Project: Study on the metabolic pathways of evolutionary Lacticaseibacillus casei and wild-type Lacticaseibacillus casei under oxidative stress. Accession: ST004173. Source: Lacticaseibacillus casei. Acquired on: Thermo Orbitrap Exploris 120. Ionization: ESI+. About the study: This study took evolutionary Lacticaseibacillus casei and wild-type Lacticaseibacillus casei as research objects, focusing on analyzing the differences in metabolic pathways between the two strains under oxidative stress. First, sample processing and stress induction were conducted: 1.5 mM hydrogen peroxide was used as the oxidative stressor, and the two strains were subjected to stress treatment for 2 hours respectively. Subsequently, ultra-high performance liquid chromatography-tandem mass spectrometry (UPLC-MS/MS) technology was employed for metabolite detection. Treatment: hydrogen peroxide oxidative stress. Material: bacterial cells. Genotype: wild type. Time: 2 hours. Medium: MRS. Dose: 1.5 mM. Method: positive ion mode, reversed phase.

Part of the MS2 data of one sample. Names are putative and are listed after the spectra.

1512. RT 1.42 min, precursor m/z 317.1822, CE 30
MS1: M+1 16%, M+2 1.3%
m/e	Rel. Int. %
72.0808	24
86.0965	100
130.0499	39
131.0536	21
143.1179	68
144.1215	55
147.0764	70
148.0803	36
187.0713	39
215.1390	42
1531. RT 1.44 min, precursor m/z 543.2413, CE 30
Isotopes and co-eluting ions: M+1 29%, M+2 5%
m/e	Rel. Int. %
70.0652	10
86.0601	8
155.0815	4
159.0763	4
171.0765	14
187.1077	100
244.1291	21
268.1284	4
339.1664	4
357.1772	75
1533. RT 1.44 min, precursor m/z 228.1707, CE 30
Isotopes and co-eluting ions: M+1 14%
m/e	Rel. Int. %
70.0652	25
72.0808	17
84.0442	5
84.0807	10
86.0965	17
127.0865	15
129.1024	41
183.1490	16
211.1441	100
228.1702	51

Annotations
1512 (317.1822): Ion C13H25N4O5+, likely [M+H]+ of C13H24N4O5; structure open.
Fragment ions: 215.1390 C10H19N2O3+; 187.0713 C7H11N2O4+; 147.0764 C5H11N2O3+; 143.1179 C7H15N2O+; 130.0499 C5H8NO3+; 86.0965 C5H12N+; 72.0808 C4H10N+
1531 (543.2413): Ion C22H35N6O10+, likely [M+H]+ of C22H34N6O10; structure open. Estimated probability 0.94.
Fragment ions: 357.1772 C15H25N4O6+; 268.1284 C12H18N3O4+; 244.1291 C10H18N3O4+; 187.1077 C8H15N2O3+; 171.0765 C7H11N2O3+; 155.0815 C7H11N2O2+; 86.0601 C4H8NO+; 70.0652 C4H8N+
1533 (228.1707): Ion C11H22N3O2+, likely [M+H]+ of C11H21N3O2; structure open. Estimated probability 0.87.
Fragment ions: 228.1702 C11H22N3O2+ (precursor); 211.1441 C11H19N2O2+; 183.1490 C10H19N2O+; 129.1024 C6H13N2O+; 127.0865 C6H11N2O+; 86.0965 C5H12N+; 84.0807 C5H10N+; 84.0442 C4H6NO+; 72.0808 C4H10N+; 70.0652 C4H8N+
Candidates for C11H21N3O2 [M+H]+, with the chance of each: 3-(4-aminobutyl)-6-propan-2-ylpiperazine-2,5-dione, CC(C)C1NC(=O)C(CCCCN)NC1=O (in silico), p=0.18; other, p=0.82
